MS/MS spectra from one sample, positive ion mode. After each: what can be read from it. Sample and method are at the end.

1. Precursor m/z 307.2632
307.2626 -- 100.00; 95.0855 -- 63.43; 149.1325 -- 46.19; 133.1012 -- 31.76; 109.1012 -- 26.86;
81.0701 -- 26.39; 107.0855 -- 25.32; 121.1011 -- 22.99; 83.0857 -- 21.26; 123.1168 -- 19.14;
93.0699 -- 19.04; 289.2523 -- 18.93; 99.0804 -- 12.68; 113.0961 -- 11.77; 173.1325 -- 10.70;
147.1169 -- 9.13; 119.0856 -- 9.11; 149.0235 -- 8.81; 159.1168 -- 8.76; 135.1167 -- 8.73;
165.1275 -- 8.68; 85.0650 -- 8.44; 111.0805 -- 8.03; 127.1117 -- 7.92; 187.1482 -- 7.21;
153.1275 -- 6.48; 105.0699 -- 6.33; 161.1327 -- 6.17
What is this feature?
Ion C20H35O2+, likely [M+H]+ of C20H34O2; structure open. Estimated probability 0.84. Eluted at 10.9 min.
Assigned peaks: 81.0701 C6H9+; 83.0857 C6H11+; 85.0650 C5H9O+; 93.0699 C7H9+; 95.0855 C7H11+; 99.0804 C6H11O+; 105.0699 C8H9+; 107.0855 C8H11+; 109.1012 C8H13+; 111.0805 C7H11O+; 113.0961 C7H13O+; 119.0856 C9H11+; 123.1168 C9H15+; 127.1117 C8H15O+; 133.1012 C10H13+; 135.1167 C10H15+; 147.1169 C11H15+; 149.1325 C11H17+; 153.1275 C10H17O+; 159.1168 C12H15+; 161.1327 C12H17+; 165.1275 C11H17O+; 289.2523 C20H33O+; 307.2626 precursor

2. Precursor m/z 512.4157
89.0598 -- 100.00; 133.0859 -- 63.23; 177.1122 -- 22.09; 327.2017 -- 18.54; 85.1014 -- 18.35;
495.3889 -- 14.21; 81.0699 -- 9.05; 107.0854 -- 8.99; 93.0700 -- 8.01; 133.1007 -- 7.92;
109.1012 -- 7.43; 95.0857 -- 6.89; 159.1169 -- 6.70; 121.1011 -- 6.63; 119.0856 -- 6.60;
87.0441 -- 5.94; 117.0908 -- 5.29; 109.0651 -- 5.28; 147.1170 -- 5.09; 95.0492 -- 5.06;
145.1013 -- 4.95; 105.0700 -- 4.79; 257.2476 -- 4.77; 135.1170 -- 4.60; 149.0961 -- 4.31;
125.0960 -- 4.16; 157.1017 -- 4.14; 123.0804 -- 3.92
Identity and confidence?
Ion C26H58NO8+, likely [M+NH4]+ of C26H54O8; structure open. Class: Organooxygen compounds. Estimated probability 0.94. Eluted at 10.9 min.
Candidates for C26H54O8 [M+NH4]+, with the chance of each: Dodecylheptaglycol, CCCCCCCCCCCCOCCOCCOCCOCCOCCOCCOCCO 30%; something else 70%
Assigned peaks: 81.0699 C6H9+; 85.1014 C6H13+; 87.0441 C4H7O2+; 89.0598 C4H9O2+; 93.0700 C7H9+; 95.0492 C6H7O+; 95.0857 C7H11+; 105.0700 C8H9+; 107.0854 C8H11+; 109.0651 C7H9O+; 109.1012 C8H13+; 117.0908 C6H13O2+; 119.0856 C9H11+; 125.0960 C8H13O+; 133.0859 C6H13O3+; 133.1007 C10H13+; 135.1170 C10H15+; 145.1013 C11H13+; 147.1170 C11H15+; 149.0961 C10H13O+; 157.1017 C12H13+; 159.1169 C12H15+; 177.1122 C8H17O4+; 257.2476 C16H33O2+; 327.2017 C14H31O8+; 495.3889 C26H55O8+

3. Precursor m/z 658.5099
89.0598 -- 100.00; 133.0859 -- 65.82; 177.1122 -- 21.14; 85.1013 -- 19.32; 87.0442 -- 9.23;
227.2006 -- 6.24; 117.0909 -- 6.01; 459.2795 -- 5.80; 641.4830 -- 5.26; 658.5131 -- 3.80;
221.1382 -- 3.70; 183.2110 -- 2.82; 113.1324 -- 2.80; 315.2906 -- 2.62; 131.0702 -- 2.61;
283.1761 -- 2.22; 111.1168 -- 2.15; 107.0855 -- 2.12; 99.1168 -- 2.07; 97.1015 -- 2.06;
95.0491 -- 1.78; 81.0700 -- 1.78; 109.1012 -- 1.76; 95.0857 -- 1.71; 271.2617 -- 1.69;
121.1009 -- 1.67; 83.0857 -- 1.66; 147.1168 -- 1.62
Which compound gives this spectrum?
Level 3: related to the [M+NH4]+ ion of Polidocanol, CCCCCCCCCCCCOCCOCCOCCOCCOCCOCCOCCOCCOCCO, with +C3H6O (+58.0419 Da). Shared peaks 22, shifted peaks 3. Formula C33H68O11, [M+NH4]+. The link is tentative. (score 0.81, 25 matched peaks). Eluted at 10.9 min.
Assigned peaks: 83.0857 C6H11+; 85.1013 C6H13+; 87.0442 C4H7O2+; 89.0598 C4H9O2+; 97.1015 C7H13+; 99.1168 C7H15+; 111.1168 C8H15+; 113.1324 C8H17+; 117.0909 C6H13O2+; 131.0702 C6H11O3+; 133.0859 C6H13O3+; 177.1122 C8H17O4+; 221.1382 C10H21O5+; 283.1761 C12H27O7+; 641.4830 C33H69O11+; 658.5131 precursor

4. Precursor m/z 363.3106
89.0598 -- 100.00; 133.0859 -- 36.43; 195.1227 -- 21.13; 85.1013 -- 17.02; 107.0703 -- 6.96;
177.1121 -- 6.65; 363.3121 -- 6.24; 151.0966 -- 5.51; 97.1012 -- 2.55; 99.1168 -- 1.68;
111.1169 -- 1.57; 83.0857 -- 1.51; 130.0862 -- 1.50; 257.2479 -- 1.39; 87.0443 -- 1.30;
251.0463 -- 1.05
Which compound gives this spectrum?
The ion is C20H43O5+. Class: Organooxygen compounds. Estimated probability 1.00. Eluted at 10.9 min.
Assigned peaks: 85.1013 C6H13+; 107.0703 C4H11O3+; 151.0966 C6H15O4+; 195.1227 C8H19O5+; 363.3121 precursor

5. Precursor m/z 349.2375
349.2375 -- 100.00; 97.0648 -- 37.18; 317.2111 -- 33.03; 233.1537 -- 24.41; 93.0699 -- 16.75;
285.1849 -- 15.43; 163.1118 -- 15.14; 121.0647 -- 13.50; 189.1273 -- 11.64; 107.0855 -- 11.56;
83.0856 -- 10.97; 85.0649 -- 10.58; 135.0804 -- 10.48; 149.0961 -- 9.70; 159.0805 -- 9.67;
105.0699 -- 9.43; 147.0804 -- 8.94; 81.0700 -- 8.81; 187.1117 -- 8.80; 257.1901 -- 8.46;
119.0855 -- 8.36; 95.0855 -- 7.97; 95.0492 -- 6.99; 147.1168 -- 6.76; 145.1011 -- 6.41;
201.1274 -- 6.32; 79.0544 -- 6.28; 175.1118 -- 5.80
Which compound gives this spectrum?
The ion is C21H33O4+. Estimated probability 1.00. Eluted at 11.0 min.
Assigned peaks: 79.0544 C6H7+; 81.0700 C6H9+; 83.0856 C6H11+; 85.0649 C5H9O+; 93.0699 C7H9+; 95.0492 C6H7O+; 95.0855 C7H11+; 97.0648 C6H9O+; 105.0699 C8H9+; 107.0855 C8H11+; 119.0855 C9H11+; 121.0647 C8H9O+; 135.0804 C9H11O+; 145.1011 C11H13+; 147.0804 C10H11O+; 147.1168 C11H15+; 149.0961 C10H13O+; 159.0805 C11H11O+; 163.1118 C11H15O+; 175.1118 C12H15O+; 187.1117 C13H15O+; 189.1273 C13H17O+; 201.1274 C14H17O+; 233.1537 C15H21O2+; 257.1901 C18H25O+; 285.1849 C19H25O2+; 317.2111 C20H29O3+; 349.2375 precursor

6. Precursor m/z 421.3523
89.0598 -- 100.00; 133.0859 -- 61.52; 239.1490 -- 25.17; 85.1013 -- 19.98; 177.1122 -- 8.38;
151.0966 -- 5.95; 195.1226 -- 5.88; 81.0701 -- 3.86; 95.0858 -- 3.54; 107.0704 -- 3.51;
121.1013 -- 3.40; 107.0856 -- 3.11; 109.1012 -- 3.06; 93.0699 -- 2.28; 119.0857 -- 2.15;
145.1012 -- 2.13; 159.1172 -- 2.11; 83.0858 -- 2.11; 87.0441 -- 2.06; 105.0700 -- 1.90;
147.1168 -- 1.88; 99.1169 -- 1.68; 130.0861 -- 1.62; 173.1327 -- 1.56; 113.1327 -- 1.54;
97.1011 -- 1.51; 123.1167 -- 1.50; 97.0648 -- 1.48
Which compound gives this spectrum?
Ion C23H49O6+, likely [M+H]+ of C23H48O6; structure open. Class: Organooxygen compounds. Estimated probability 0.98. Eluted at 11.0 min.
Candidates for C23H48O6 [M+H]+, with the chance of each: 2-[2-[2-[2-(2-tridecoxyethoxy)ethoxy]ethoxy]ethoxy]ethanol, CCCCCCCCCCCCCOCCOCCOCCOCCOCCO 30%; CCCCCCC(C)CCCCCOCCOCCOCCOCCOCCO (in silico) 3%; something else 67%
Assigned peaks: 85.1013 C6H13+; 151.0966 C6H15O4+; 195.1226 C8H19O5+; 239.1490 C10H23O6+

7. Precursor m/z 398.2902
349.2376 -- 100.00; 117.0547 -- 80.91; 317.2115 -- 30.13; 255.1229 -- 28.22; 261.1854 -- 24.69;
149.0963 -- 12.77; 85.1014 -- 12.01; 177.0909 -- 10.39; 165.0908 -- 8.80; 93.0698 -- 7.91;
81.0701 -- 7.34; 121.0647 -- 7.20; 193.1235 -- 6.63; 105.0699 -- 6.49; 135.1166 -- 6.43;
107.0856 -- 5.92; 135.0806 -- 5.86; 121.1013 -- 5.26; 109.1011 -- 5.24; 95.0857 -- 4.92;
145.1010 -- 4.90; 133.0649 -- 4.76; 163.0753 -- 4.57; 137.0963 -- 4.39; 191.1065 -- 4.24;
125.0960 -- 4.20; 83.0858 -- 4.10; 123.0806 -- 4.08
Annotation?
Ion C22H40NO5+, likely [M+NH4]+ of C22H36O5; structure open. Estimated probability 0.93. Eluted at 11.0 min.
Assigned peaks: 81.0701 C6H9+; 83.0858 C6H11+; 85.1014 C6H13+; 93.0698 C7H9+; 95.0857 C7H11+; 105.0699 C8H9+; 107.0856 C8H11+; 109.1011 C8H13+; 117.0547 C5H9O3+; 121.0647 C8H9O+; 123.0806 C8H11O+; 125.0960 C8H13O+; 133.0649 C9H9O+; 135.0806 C9H11O+; 135.1166 C10H15+; 137.0963 C9H13O+; 145.1010 C11H13+; 149.0963 C10H13O+; 163.0753 C10H11O2+; 165.0908 C10H13O2+; 177.0909 C11H13O2+; 191.1065 C12H15O2+; 255.1229 C13H19O5+; 317.2115 C20H29O3+; 349.2376 C21H33O4+

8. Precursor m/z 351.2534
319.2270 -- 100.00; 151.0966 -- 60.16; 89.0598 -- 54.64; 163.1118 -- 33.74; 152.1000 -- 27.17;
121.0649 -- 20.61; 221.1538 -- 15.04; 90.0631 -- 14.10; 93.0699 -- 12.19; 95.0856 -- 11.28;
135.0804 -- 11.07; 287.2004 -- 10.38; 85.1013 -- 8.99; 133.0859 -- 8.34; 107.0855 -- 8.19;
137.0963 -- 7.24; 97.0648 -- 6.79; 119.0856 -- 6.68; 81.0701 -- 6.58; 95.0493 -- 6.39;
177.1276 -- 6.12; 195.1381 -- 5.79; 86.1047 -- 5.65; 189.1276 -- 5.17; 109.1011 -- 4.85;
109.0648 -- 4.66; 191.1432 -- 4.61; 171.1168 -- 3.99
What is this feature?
Ion C21H35O4+, likely [M+H]+ of C21H34O4; structure open. Estimated probability 0.96. Eluted at 11.0 min.
Assigned peaks: 81.0701 C6H9+; 85.1013 C6H13+; 93.0699 C7H9+; 95.0493 C6H7O+; 95.0856 C7H11+; 97.0648 C6H9O+; 107.0855 C8H11+; 109.0648 C7H9O+; 109.1011 C8H13+; 119.0856 C9H11+; 121.0649 C8H9O+; 135.0804 C9H11O+; 137.0963 C9H13O+; 151.0966 C6H15O4+; 163.1118 C11H15O+; 177.1276 C12H17O+; 189.1276 C13H17O+; 191.1432 C13H19O+; 195.1381 C12H19O2+; 221.1538 C14H21O2+; 287.2004 C19H27O2+; 319.2270 C20H31O3+

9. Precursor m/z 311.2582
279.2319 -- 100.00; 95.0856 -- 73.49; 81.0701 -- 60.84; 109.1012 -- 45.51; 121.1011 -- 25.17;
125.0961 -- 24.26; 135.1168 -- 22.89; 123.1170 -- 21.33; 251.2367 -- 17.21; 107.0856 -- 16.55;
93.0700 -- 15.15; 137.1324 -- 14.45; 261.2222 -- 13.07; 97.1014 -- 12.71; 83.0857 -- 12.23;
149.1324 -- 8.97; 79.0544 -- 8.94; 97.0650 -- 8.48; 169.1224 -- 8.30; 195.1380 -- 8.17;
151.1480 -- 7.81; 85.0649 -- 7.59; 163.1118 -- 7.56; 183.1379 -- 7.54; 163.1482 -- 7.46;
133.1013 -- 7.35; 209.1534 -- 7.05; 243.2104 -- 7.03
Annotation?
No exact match. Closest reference: FA 18:2;O ([M+H]+ 297.2424), shifted by +14.0157 (+CH2). (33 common, 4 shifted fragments) Likely C19H34O3, observed as [M+H]+. Most simply one more CH2 (methylated form or homolog), position undetermined. The scaffold is a hypothesis. Eluted at 11.1 min.
Assigned peaks: 79.0544 C6H7+; 81.0701 C6H9+; 83.0857 C6H11+; 93.0700 C7H9+; 95.0856 C7H11+; 97.1014 C7H13+; 107.0856 C8H11+; 109.1012 C8H13+; 123.1170 C9H15+; 125.0961 C8H13O+; 133.1013 C10H13+; 135.1168 C10H15+; 137.1324 C10H17+; 149.1324 C11H17+; 151.1480 C11H19+; 163.1118 C11H15O+; 163.1482 C12H19+; 195.1380 C12H19O2+; 209.1534 C13H21O2+; 243.2104 C18H27+; 251.2367 C17H31O+; 261.2222 C18H29O+; 279.2319 C18H31O2+

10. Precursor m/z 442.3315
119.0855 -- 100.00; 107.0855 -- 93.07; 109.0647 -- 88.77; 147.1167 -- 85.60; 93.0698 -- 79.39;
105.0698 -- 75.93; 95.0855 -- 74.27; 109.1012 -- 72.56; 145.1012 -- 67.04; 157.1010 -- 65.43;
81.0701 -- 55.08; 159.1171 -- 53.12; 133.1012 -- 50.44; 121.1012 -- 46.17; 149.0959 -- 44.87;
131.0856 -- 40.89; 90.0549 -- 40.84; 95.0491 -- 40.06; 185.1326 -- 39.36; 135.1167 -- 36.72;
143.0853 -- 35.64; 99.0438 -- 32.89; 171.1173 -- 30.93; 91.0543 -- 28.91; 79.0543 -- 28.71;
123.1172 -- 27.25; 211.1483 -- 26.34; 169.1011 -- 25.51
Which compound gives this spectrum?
The ion is C28H44NO3+. Estimated probability 0.96. Eluted at 11.1 min.
Assigned peaks: 79.0543 C6H7+; 81.0701 C6H9+; 91.0543 C7H7+; 93.0698 C7H9+; 95.0491 C6H7O+; 95.0855 C7H11+; 99.0438 C5H7O2+; 105.0698 C8H9+; 107.0855 C8H11+; 109.0647 C7H9O+; 109.1012 C8H13+; 119.0855 C9H11+; 123.1172 C9H15+; 131.0856 C10H11+; 133.1012 C10H13+; 135.1167 C10H15+; 143.0853 C11H11+; 145.1012 C11H13+; 147.1167 C11H15+; 149.0959 C10H13O+; 157.1010 C12H13+; 159.1171 C12H15+; 169.1011 C13H13+; 171.1173 C13H15+; 185.1326 C14H17+; 211.1483 C16H19+

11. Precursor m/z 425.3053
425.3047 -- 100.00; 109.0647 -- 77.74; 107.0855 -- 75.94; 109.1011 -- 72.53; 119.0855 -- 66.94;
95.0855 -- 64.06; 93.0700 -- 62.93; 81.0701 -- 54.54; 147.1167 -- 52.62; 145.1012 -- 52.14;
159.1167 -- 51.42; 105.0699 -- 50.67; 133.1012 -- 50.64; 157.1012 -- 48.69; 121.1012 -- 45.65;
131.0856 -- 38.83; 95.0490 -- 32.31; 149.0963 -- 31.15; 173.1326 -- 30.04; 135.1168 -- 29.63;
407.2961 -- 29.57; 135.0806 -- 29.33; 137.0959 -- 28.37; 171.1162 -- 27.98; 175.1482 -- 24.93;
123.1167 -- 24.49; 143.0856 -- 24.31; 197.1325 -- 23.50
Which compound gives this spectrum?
The ion is C28H41O3+. Estimated probability 1.00. Eluted at 11.2 min.
Assigned peaks: 81.0701 C6H9+; 93.0700 C7H9+; 95.0490 C6H7O+; 95.0855 C7H11+; 105.0699 C8H9+; 107.0855 C8H11+; 109.0647 C7H9O+; 109.1011 C8H13+; 119.0855 C9H11+; 123.1167 C9H15+; 131.0856 C10H11+; 133.1012 C10H13+; 135.0806 C9H11O+; 135.1168 C10H15+; 137.0959 C9H13O+; 143.0856 C11H11+; 145.1012 C11H13+; 147.1167 C11H15+; 149.0963 C10H13O+; 157.1012 C12H13+; 159.1167 C12H15+; 171.1162 C13H15+; 173.1326 C13H17+; 175.1482 C13H19+; 197.1325 C15H17+; 425.3047 precursor

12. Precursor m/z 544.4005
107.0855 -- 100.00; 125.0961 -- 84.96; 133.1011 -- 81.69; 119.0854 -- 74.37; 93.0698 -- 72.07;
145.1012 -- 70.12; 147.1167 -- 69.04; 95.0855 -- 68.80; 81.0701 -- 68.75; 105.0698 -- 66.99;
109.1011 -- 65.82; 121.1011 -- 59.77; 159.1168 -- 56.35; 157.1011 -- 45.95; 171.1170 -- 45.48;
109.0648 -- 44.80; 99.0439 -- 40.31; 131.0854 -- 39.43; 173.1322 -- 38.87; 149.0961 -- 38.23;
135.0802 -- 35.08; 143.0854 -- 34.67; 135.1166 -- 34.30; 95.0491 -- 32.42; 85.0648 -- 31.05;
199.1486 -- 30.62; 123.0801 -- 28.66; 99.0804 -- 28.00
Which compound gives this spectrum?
Ion C33H54NO5+, likely [M+NH4]+ of C33H50O5; structure open. Estimated probability 0.98. Eluted at 11.2 min.
Candidates for C33H50O5 [M+NH4]+, with the chance of each: CCC(C=CC1OC(=O)C=CC1C)=CC(C)CC=CC(C)=CC(C)C(=O)C(C)C(O)C(C)CC(C)=CCO 19%; Leptofuranin B, CCC(C=CC1OC(=O)C=CC1C)=CC(C)CC=CC(C)=CC(C)C(=O)C(C)C1OC(C)(CCO)CC1C 11%; something else 70%
Assigned peaks: 81.0701 C6H9+; 85.0648 C5H9O+; 93.0698 C7H9+; 95.0491 C6H7O+; 95.0855 C7H11+; 99.0439 C5H7O2+; 99.0804 C6H11O+; 105.0698 C8H9+; 107.0855 C8H11+; 109.0648 C7H9O+; 109.1011 C8H13+; 119.0854 C9H11+; 123.0801 C8H11O+; 125.0961 C8H13O+; 131.0854 C10H11+; 133.1011 C10H13+; 135.0802 C9H11O+; 135.1166 C10H15+; 143.0854 C11H11+; 145.1012 C11H13+; 147.1167 C11H15+; 149.0961 C10H13O+; 157.1011 C12H13+; 159.1168 C12H15+; 171.1170 C13H15+; 173.1322 C13H17+; 199.1486 C15H19+

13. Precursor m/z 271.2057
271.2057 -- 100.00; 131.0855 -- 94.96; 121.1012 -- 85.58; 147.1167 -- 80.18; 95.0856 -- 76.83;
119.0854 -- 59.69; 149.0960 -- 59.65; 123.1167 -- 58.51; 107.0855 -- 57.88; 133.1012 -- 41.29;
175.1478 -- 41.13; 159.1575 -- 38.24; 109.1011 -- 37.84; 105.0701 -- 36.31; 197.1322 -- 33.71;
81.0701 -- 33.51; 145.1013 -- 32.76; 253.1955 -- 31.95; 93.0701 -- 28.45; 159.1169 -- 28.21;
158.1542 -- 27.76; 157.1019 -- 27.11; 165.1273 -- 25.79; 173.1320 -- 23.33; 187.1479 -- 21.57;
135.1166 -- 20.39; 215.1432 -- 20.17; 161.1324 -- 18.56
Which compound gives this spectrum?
The ion is C19H27O+. Estimated probability 1.00. Eluted at 11.2 min.
Assigned peaks: 81.0701 C6H9+; 93.0701 C7H9+; 95.0856 C7H11+; 105.0701 C8H9+; 107.0855 C8H11+; 109.1011 C8H13+; 119.0854 C9H11+; 123.1167 C9H15+; 131.0855 C10H11+; 133.1012 C10H13+; 135.1166 C10H15+; 145.1013 C11H13+; 147.1167 C11H15+; 149.0960 C10H13O+; 157.1019 C12H13+; 159.1169 C12H15+; 161.1324 C12H17+; 165.1273 C11H17O+; 173.1320 C13H17+; 175.1478 C13H19+; 187.1479 C14H19+; 197.1322 C15H17+; 215.1432 C15H19O+; 253.1955 C19H25+; 271.2057 precursor

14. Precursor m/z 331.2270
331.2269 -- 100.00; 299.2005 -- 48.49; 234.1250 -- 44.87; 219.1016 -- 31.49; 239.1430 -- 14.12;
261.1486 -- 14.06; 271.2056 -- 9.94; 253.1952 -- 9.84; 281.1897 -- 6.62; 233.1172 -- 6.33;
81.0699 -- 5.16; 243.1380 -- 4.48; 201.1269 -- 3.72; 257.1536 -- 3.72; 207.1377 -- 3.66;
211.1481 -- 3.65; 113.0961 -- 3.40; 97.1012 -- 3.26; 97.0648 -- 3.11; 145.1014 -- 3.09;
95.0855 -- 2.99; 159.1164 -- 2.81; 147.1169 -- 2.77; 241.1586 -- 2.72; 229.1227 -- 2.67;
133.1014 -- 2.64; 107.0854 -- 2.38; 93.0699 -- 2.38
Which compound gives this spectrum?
The ion is C21H31O3+. Estimated probability 1.00. Eluted at 11.2 min.
Assigned peaks: 81.0699 C6H9+; 93.0699 C7H9+; 95.0855 C7H11+; 97.0648 C6H9O+; 97.1012 C7H13+; 107.0854 C8H11+; 113.0961 C7H13O+; 133.1014 C10H13+; 145.1014 C11H13+; 147.1169 C11H15+; 159.1164 C12H15+; 201.1269 C14H17O+; 207.1377 C13H19O2+; 211.1481 C16H19+; 219.1016 C13H15O3+; 229.1227 C15H17O2+; 233.1172 C14H17O3+; 234.1250 C14H18O3+•; 241.1586 C17H21O+; 243.1380 C16H19O2+; 253.1952 C19H25+; 257.1536 C17H21O2+; 261.1486 C16H21O3+; 271.2056 C19H27O+; 281.1897 C20H25O+; 299.2005 C20H27O2+; 331.2269 precursor

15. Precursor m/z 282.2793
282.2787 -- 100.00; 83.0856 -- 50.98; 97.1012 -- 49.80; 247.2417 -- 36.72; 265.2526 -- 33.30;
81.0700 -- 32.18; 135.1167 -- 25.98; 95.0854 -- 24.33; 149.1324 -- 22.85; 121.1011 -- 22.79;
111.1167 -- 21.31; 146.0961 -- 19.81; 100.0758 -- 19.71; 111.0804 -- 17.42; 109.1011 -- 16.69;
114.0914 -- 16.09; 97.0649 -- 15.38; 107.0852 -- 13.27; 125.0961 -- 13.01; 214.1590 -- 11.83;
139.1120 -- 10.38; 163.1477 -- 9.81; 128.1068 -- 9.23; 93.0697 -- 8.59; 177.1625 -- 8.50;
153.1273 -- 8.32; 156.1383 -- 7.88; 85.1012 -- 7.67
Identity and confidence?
Level 3: C18H35NO | [M+H]+ | FA 18:1 amide or isomer. Double-bond position and branching are not determined. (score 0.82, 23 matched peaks). Eluted at 11.3 min.
Assigned peaks: 81.0700 C6H9+; 83.0856 C6H11+; 85.1012 C6H13+; 95.0854 C7H11+; 97.0649 C6H9O+; 97.1012 C7H13+; 100.0758 C5H10NO+; 107.0852 C8H11+; 109.1011 C8H13+; 111.0804 C7H11O+; 111.1167 C8H15+; 114.0914 C6H12NO+; 125.0961 C8H13O+; 128.1068 C7H14NO+; 135.1167 C10H15+; 139.1120 C9H15O+; 149.1324 C11H17+; 153.1273 C10H17O+; 247.2417 C18H31+; 265.2526 C18H33O+; 282.2787 precursor

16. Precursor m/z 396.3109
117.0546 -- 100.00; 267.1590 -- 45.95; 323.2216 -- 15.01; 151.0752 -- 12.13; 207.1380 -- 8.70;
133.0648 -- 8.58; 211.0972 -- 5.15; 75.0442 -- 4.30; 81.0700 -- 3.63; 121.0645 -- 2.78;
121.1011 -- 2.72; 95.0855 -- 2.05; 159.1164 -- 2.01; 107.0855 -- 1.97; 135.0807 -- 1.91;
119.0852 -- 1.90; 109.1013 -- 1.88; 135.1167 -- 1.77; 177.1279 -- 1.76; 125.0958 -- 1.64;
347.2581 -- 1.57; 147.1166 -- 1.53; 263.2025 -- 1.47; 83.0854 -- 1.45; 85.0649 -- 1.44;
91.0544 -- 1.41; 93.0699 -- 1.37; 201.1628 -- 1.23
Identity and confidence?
The ion is C23H42NO4+. Class: Benzene and substituted derivatives. Estimated probability 0.98. Eluted at 11.3 min.
Assigned peaks: 75.0442 C3H7O2+; 117.0546 C5H9O3+; 133.0648 C9H9O+; 151.0752 C9H11O2+; 207.1380 C13H19O2+; 211.0972 C11H15O4+; 267.1590 C15H23O4+; 323.2216 C19H31O4+

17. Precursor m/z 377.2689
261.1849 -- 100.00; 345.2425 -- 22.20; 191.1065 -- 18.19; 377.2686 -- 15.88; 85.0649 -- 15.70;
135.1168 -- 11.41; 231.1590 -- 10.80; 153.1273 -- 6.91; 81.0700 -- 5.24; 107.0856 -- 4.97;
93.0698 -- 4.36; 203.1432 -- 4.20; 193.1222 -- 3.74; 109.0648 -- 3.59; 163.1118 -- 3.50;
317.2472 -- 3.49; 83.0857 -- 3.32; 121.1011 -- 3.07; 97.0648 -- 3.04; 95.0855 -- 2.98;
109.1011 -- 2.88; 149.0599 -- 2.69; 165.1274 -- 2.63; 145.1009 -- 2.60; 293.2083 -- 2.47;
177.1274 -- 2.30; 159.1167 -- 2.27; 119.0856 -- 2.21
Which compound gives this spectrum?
The ion is C23H37O4+. Estimated probability 0.99. Eluted at 11.3 min.
Assigned peaks: 81.0700 C6H9+; 85.0649 C5H9O+; 93.0698 C7H9+; 107.0856 C8H11+; 135.1168 C10H15+; 153.1273 C10H17O+; 191.1065 C12H15O2+; 203.1432 C14H19O+; 231.1590 C12H23O4+; 261.1849 C17H25O2+; 345.2425 C22H33O3+; 377.2686 precursor

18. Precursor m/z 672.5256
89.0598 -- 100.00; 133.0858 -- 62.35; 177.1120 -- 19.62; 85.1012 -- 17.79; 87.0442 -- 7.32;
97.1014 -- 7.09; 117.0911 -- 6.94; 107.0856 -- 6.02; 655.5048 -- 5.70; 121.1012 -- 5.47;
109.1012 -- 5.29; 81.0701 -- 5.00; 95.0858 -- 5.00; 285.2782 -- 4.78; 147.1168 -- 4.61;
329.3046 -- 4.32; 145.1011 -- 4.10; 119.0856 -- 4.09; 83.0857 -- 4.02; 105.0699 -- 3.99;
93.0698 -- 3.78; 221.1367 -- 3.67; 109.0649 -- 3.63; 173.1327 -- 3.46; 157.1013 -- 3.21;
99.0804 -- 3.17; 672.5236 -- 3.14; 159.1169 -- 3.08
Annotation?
Ion C34H74NO11+, likely [M+NH4]+ of C34H70O11; structure open. Estimated probability 0.97. Eluted at 11.3 min.
Candidates for C34H70O11 [M+NH4]+, with the chance of each: CCCCCCCCCCCCCCOCCOCCOCCOCCOCCOCCOCCOCCOCCOCCO 50%; something else 50%
Assigned peaks: 81.0701 C6H9+; 83.0857 C6H11+; 85.1012 C6H13+; 87.0442 C4H7O2+; 89.0598 C4H9O2+; 95.0858 C7H11+; 97.1014 C7H13+; 107.0856 C8H11+; 109.1012 C8H13+; 117.0911 C6H13O2+; 119.0856 C9H11+; 133.0858 C6H13O3+; 145.1011 C11H13+; 147.1168 C11H15+; 177.1120 C8H17O4+; 285.2782 C18H37O2+; 329.3046 C20H41O3+; 672.5236 precursor

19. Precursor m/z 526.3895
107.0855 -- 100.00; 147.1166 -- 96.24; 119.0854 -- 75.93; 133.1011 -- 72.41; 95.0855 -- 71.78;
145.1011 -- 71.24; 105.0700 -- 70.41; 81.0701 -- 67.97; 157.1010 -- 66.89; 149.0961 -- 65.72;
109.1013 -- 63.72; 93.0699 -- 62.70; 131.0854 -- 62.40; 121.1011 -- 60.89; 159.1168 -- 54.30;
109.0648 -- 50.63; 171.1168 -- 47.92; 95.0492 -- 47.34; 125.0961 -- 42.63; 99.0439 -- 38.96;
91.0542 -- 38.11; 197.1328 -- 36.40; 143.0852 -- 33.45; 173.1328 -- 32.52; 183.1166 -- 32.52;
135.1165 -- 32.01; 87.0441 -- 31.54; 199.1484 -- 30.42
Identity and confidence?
The ion is C33H52NO4+. Estimated probability 0.99. Eluted at 11.3 min.
Assigned peaks: 81.0701 C6H9+; 87.0441 C4H7O2+; 91.0542 C7H7+; 93.0699 C7H9+; 95.0492 C6H7O+; 95.0855 C7H11+; 99.0439 C5H7O2+; 105.0700 C8H9+; 107.0855 C8H11+; 109.0648 C7H9O+; 109.1013 C8H13+; 119.0854 C9H11+; 125.0961 C8H13O+; 131.0854 C10H11+; 133.1011 C10H13+; 135.1165 C10H15+; 143.0852 C11H11+; 145.1011 C11H13+; 147.1166 C11H15+; 149.0961 C10H13O+; 157.1010 C12H13+; 159.1168 C12H15+; 171.1168 C13H15+; 173.1328 C13H17+; 183.1166 C14H15+; 197.1328 C15H17+; 199.1484 C15H19+

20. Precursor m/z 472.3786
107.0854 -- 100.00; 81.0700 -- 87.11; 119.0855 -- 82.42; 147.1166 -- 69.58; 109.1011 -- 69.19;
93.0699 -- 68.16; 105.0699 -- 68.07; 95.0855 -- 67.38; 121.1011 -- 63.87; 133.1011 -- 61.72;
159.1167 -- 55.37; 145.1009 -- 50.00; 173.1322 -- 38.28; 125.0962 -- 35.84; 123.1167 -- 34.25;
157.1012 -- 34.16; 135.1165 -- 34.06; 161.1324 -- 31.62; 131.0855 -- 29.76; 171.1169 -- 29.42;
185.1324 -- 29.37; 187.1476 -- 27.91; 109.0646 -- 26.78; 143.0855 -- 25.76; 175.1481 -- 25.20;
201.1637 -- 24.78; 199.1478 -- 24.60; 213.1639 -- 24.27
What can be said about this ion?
The ion is C30H50NO3+. Estimated probability 1.00. Eluted at 11.4 min.
Assigned peaks: 81.0700 C6H9+; 93.0699 C7H9+; 95.0855 C7H11+; 105.0699 C8H9+; 107.0854 C8H11+; 109.0646 C7H9O+; 109.1011 C8H13+; 119.0855 C9H11+; 123.1167 C9H15+; 125.0962 C8H13O+; 131.0855 C10H11+; 133.1011 C10H13+; 135.1165 C10H15+; 143.0855 C11H11+; 145.1009 C11H13+; 147.1166 C11H15+; 157.1012 C12H13+; 159.1167 C12H15+; 161.1324 C12H17+; 171.1169 C13H15+; 173.1322 C13H17+; 175.1481 C13H19+; 185.1324 C14H17+; 187.1476 C14H19+; 199.1478 C15H19+; 201.1637 C15H21+; 213.1639 C16H21+

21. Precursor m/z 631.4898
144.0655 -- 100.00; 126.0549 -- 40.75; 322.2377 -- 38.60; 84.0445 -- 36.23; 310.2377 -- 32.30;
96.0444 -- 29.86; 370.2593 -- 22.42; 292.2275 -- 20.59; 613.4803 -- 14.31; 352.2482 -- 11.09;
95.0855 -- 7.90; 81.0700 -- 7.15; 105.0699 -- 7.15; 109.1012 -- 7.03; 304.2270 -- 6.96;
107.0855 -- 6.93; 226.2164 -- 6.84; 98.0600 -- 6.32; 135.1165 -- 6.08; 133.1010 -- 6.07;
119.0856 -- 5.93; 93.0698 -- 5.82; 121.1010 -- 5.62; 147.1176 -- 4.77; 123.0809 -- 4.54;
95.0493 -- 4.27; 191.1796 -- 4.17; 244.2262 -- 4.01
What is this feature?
Ion C34H67N2O8+, likely [M+H]+ of C34H66N2O8; structure open. Estimated probability 0.84. Eluted at 11.4 min.
Candidates for C34H66N2O8 [M+H]+, with the chance of each: CCCCCCCCCCCC(O)CC(=O)NC(C=O)C(NC(=O)CC(O)CCCCCCCCCCC)C(O)C(O)CO 15%; CCCCCCCCCCCC(O)CC(=O)NC1C(O)OC(CO)C(O)C1NC(=O)CC(O)CCCCCCCCCCC (in silico) 6%; something else 79%
Assigned peaks: 81.0700 C6H9+; 84.0445 C4H6NO+; 93.0698 C7H9+; 95.0493 C6H7O+; 95.0855 C7H11+; 96.0444 C5H6NO+; 98.0600 C5H8NO+; 105.0699 C8H9+; 107.0855 C8H11+; 109.1012 C8H13+; 119.0856 C9H11+; 123.0809 C8H11O+; 126.0549 C6H8NO2+; 133.1010 C10H13+; 135.1165 C10H15+; 144.0655 C6H10NO3+; 147.1176 C11H15+; 191.1796 C14H23+; 226.2164 C14H28NO+; 244.2262 C14H30NO2+; 292.2275 C18H30NO2+; 304.2270 C19H30NO2+; 310.2377 C18H32NO3+; 322.2377 C19H32NO3+; 370.2593 C20H36NO5+; 613.4803 C34H65N2O7+

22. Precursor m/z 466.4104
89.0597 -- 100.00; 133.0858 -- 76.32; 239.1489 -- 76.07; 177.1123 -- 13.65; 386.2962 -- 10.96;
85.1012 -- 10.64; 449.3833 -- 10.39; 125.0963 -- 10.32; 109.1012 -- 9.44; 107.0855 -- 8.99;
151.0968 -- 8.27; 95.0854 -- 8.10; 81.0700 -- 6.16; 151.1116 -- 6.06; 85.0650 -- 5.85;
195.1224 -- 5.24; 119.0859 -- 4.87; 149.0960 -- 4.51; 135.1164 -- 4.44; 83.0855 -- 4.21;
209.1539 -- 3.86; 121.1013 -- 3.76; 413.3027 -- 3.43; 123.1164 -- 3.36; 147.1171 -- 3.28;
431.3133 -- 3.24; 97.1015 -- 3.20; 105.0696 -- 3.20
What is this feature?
Ion C25H56NO6+, likely [M+NH4]+ of C25H52O6; structure open. Class: Organooxygen compounds. Estimated probability 0.93. Eluted at 11.6 min.
Candidates for C25H52O6 [M+NH4]+, with the chance of each: CCCCCCCCCCCCCCCOCCOCCOCCOCCOCCO 53%; something else 47%
Assigned peaks: 81.0700 C6H9+; 83.0855 C6H11+; 85.0650 C5H9O+; 85.1012 C6H13+; 95.0854 C7H11+; 107.0855 C8H11+; 109.1012 C8H13+; 119.0859 C9H11+; 125.0963 C8H13O+; 135.1164 C10H15+; 149.0960 C10H13O+; 151.0968 C6H15O4+; 151.1116 C10H15O+; 195.1224 C8H19O5+; 239.1489 C10H23O6+; 449.3833 C25H53O6+

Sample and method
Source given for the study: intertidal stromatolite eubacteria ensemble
Acquired on: Q Exactive
Sample: extract: methanol (100%); material: pool water (dissolved organic matter); method: C18 reverse phase, positive ESI, Q Exactive; site: S10; setting: stromatolite barrage pool
Study: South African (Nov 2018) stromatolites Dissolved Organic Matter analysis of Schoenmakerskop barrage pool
